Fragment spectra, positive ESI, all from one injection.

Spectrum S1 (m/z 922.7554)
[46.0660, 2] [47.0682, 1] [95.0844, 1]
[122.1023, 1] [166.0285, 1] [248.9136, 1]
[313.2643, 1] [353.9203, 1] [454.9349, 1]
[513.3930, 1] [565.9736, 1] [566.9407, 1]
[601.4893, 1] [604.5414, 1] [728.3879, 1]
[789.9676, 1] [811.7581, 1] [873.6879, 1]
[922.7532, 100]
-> Unassigned.

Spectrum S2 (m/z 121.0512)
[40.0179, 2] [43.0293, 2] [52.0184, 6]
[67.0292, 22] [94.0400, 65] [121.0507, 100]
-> Level 2: Purine | C5H4N4 | [M+H]+ | c1ncc2nc[nH]c2n1.
Peaks:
m/z 40.0179 C2H2N+
m/z 52.0184 C3H2N+
m/z 67.0292 C3H3N2+
m/z 94.0400 C4H4N3+
m/z 121.0507 precursor

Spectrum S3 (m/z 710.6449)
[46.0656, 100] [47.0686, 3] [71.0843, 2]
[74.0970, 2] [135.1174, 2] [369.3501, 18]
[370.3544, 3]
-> Unknown.

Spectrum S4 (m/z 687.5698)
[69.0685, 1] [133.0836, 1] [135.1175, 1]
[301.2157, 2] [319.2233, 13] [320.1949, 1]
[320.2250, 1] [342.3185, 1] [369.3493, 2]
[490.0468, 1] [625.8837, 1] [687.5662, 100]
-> No confident match or formula.

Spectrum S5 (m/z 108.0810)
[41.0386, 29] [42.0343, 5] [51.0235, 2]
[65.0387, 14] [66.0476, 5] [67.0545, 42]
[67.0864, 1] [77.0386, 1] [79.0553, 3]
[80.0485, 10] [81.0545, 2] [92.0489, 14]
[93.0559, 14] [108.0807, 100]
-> C7H9N, seen as [M+H]+. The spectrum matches 2,6-Dimethylpyridine, Cc1cccc(C)n1 (MSI level 2). Class: Pyridines and derivatives.
Peaks:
m/z 41.0386 C3H5+
m/z 42.0343 C2H4N+
m/z 65.0387 C5H5+
m/z 67.0545 C5H7+
m/z 80.0485 C5H6N+
m/z 92.0489 C6H6N+
m/z 108.0807 precursor

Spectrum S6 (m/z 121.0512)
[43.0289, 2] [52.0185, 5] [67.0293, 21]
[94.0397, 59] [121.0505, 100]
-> [M+H]+, C5H4N4, c1ncc2nc[nH]c2n1, Purine [level 2].
Peaks:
m/z 52.0185 C3H2N+
m/z 67.0293 C3H3N2+
m/z 94.0397 C4H4N3+
m/z 121.0505 precursor

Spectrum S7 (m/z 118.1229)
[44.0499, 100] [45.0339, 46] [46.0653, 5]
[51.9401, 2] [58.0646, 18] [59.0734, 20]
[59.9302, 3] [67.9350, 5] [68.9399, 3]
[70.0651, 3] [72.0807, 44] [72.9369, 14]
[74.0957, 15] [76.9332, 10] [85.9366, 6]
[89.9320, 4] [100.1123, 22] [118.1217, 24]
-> Level 2: N,N-Diethylethanolamine | C6H15NO | [M+H]+ | C(C)N(CC)CCO. Compound class: Organic nitrogen compounds > Organonitrogen compounds.
Peaks:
m/z 44.0499 C2H6N+
m/z 45.0339 C2H5O+
m/z 46.0653 C2H8N+
m/z 58.0646 C3H8N+
m/z 70.0651 C4H8N+
m/z 72.0807 C4H10N+
m/z 74.0957 C4H12N+
m/z 100.1123 C6H14N+
m/z 118.1217 precursor

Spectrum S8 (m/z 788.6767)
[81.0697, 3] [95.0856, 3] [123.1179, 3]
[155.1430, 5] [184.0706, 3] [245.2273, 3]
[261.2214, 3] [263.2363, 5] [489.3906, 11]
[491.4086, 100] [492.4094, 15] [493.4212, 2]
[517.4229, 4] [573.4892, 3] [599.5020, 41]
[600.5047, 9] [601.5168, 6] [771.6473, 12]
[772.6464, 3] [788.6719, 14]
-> Lipid: TG 46:4 (C49H86O6, [M+NH4]+).
Peaks:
m/z 155.1430 C10H19O+
m/z 263.2363 C18H31O+
m/z 491.4086 C31H55O4+
m/z 517.4229 C33H57O4+
m/z 599.5020 C39H67O4+
m/z 601.5168 C39H69O4+
m/z 771.6473 C49H87O6+
m/z 788.6719 precursor

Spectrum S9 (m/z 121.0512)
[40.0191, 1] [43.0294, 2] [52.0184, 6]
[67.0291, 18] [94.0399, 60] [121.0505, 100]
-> Purine, C5H4N4, [M+H]+, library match (level 2). SMILES c1ncc2nc[nH]c2n1.
Peaks:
m/z 40.0191 C2H2N+
m/z 52.0184 C3H2N+
m/z 67.0291 C3H3N2+
m/z 94.0399 C4H4N3+
m/z 121.0505 precursor

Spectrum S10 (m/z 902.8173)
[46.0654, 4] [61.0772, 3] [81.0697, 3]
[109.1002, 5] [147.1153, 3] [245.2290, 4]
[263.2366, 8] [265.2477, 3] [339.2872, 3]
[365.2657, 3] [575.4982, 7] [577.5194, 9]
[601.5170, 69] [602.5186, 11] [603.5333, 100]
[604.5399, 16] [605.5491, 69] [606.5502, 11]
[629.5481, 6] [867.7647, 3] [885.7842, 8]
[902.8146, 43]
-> triacylglycerol; TG 54:3; C57H104O6; [M+NH4]+.
Peaks:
m/z 109.1002 C8H13+
m/z 263.2366 C18H31O+
m/z 577.5194 C37H69O4+
m/z 601.5170 C39H69O4+
m/z 603.5333 C39H71O4+
m/z 604.5399 C39H72O4+•
m/z 605.5491 C39H73O4+
m/z 629.5481 C41H73O4+
m/z 902.8146 precursor

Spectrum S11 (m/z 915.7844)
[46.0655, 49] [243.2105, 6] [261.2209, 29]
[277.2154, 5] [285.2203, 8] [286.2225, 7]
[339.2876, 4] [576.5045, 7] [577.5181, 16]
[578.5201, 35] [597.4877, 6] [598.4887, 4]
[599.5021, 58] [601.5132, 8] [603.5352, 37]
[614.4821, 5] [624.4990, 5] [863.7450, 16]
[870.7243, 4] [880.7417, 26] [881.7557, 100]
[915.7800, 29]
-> No confident match or formula.

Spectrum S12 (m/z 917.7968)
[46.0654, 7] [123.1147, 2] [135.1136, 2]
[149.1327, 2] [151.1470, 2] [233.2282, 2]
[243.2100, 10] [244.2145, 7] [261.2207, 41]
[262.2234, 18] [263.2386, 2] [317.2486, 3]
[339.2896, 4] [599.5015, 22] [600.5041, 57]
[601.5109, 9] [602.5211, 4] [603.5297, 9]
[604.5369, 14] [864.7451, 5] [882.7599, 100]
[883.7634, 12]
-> No confident match or formula.

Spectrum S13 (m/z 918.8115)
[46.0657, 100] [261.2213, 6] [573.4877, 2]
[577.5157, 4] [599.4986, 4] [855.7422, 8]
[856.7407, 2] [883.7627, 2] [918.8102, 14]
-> No confident match or formula.

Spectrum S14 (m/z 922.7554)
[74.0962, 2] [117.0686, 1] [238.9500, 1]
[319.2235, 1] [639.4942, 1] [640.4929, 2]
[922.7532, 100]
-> Unassigned.

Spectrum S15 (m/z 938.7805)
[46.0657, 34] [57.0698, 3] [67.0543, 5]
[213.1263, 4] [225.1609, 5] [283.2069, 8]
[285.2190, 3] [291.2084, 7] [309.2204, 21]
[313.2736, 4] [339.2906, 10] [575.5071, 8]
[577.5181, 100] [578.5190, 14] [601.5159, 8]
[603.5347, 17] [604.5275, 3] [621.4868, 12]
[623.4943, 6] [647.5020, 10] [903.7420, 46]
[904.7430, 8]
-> Composition C57H105NNaO7+; not identified further. This ion alone may not settle the call.
Peaks:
m/z 46.0657 C2H8N+
m/z 67.0543 C5H7+
m/z 213.1263 C15H17O+
m/z 309.2204 C22H29O+
m/z 577.5181 C37H69O4+
m/z 601.5159 C37H70NaO4+
m/z 603.5347 C39H71O4+
m/z 621.4868 C39H66NaO4+

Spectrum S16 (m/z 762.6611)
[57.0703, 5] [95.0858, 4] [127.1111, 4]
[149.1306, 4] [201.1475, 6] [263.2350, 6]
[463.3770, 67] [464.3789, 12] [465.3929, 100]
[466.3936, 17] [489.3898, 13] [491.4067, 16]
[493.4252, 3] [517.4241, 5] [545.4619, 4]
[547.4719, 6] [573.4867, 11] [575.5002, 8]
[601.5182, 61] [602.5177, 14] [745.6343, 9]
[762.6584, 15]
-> Lipid: TG 44:3 (C47H84O6, [M+NH4]+).
Peaks:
m/z 57.0703 C4H9+
m/z 95.0858 C7H11+
m/z 201.1475 C11H21O3+
m/z 463.3770 C29H51O4+
m/z 465.3929 C29H53O4+
m/z 517.4241 C33H57O4+
m/z 547.4719 C35H63O4+
m/z 573.4867 C37H65O4+
m/z 601.5182 C39H69O4+
m/z 745.6343 C47H85O6+
m/z 762.6584 precursor

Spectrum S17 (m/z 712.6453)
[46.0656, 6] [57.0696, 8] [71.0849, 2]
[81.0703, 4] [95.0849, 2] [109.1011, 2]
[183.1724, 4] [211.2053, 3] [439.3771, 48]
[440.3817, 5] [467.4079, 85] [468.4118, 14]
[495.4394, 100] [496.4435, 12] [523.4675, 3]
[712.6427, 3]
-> Level 3: TG 40:0 | C43H82O6 | [M+NH4]+.
Peaks:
m/z 46.0656 C2H8N+
m/z 57.0696 C4H9+
m/z 439.3771 C27H51O4+
m/z 467.4079 C29H55O4+
m/z 495.4394 C31H59O4+
m/z 712.6427 precursor

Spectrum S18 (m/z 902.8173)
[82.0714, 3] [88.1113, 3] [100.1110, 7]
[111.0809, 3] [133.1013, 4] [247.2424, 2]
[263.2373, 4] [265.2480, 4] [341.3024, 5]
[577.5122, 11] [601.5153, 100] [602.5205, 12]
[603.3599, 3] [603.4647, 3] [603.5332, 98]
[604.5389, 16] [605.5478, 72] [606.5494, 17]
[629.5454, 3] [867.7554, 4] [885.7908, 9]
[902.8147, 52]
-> Level 3: TG 54:3 | C57H104O6 | [M+NH4]+.
Peaks:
m/z 100.1110 C6H14N+
m/z 263.2373 C18H31O+
m/z 603.5332 C39H71O4+
m/z 605.5478 C39H73O4+
m/z 885.7908 C57H105O6+
m/z 902.8147 precursor

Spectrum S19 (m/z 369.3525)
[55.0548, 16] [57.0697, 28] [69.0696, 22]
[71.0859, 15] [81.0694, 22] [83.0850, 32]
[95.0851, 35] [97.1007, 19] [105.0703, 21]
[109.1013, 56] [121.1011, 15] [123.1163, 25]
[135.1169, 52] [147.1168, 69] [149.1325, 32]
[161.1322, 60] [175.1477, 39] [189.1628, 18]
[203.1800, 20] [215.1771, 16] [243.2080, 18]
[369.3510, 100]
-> Composition C27H45+; not identified further. Class: Steroids and steroid derivatives.
Peaks:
m/z 55.0548 C4H7+
m/z 57.0697 C4H9+
m/z 69.0696 C5H9+
m/z 71.0859 C5H11+
m/z 81.0694 C6H9+
m/z 83.0850 C6H11+
m/z 95.0851 C7H11+
m/z 97.1007 C7H13+
m/z 105.0703 C8H9+
m/z 109.1013 C8H13+
m/z 121.1011 C9H13+
m/z 123.1163 C9H15+
m/z 135.1169 C10H15+
m/z 147.1168 C11H15+
m/z 149.1325 C11H17+
m/z 161.1322 C12H17+
m/z 175.1477 C13H19+
m/z 189.1628 C14H21+
m/z 203.1800 C15H23+
m/z 369.3510 precursor

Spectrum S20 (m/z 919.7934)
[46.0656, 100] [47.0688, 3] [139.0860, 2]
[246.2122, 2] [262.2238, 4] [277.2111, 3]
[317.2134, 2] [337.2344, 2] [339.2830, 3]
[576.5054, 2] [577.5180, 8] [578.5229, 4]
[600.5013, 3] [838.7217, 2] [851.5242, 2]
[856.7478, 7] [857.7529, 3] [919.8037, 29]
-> No confident match or formula.

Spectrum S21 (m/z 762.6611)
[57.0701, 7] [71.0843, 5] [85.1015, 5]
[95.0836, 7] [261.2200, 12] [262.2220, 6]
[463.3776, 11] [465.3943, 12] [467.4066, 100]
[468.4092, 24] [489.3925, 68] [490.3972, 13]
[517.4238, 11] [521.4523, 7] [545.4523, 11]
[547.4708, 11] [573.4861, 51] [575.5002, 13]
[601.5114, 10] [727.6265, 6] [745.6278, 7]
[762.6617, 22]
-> Lipid: TG 44:3 (C47H84O6, [M+NH4]+).
Peaks:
m/z 57.0701 C4H9+
m/z 85.1015 C6H13+
m/z 261.2200 C18H29O+
m/z 463.3776 C29H51O4+
m/z 465.3943 C29H53O4+
m/z 489.3925 C31H53O4+
m/z 517.4238 C33H57O4+
m/z 547.4708 C35H63O4+
m/z 573.4861 C37H65O4+
m/z 762.6617 precursor

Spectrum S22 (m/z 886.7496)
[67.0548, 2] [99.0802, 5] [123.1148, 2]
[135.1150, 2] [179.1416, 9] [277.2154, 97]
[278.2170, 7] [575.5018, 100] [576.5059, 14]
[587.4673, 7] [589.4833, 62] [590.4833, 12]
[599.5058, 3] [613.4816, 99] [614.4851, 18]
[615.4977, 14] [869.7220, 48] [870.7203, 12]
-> Best ion formula, uncertain: C55H100NO7+.
Peaks:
m/z 99.0802 C6H11O+
m/z 277.2154 C18H29O2+
m/z 575.5018 C37H67O4+
m/z 587.4673 C37H63O5+
m/z 589.4833 C37H65O5+
m/z 613.4816 C39H65O5+
m/z 615.4977 C39H67O5+
m/z 869.7220 C55H97O7+

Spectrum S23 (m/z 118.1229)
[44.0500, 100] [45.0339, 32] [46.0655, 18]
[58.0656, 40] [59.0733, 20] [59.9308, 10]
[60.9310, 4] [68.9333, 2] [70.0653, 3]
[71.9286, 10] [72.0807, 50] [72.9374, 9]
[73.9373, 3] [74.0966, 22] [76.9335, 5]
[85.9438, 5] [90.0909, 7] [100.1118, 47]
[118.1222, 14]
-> [M+H]+ of N,N-Diethylethanolamine (C6H15NO); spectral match. CCN(CC)CCO. (Organonitrogen compounds).
Peaks:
m/z 44.0500 C2H6N+
m/z 45.0339 C2H5O+
m/z 46.0655 C2H8N+
m/z 58.0656 C3H8N+
m/z 70.0653 C4H8N+
m/z 72.0807 C4H10N+
m/z 74.0966 C4H12N+
m/z 100.1118 C6H14N+
m/z 118.1222 precursor

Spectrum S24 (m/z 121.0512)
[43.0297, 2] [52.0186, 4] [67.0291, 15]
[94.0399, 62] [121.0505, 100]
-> Neutral formula C5H4N4 ([M+H]+); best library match Purine, SMILES c1ncc2nc[nH]c2n1.
Peaks:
m/z 52.0186 C3H2N+
m/z 67.0291 C3H3N2+
m/z 94.0399 C4H4N3+
m/z 121.0505 precursor

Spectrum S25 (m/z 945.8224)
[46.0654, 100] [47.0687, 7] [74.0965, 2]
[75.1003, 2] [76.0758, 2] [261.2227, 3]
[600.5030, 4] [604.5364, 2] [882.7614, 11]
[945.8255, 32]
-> No annotation.

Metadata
Organism or sample type: Homo sapiens
Acquired on: 6545 Q-TOF LC/MS
This injection: dose: 25 uL injection
Project: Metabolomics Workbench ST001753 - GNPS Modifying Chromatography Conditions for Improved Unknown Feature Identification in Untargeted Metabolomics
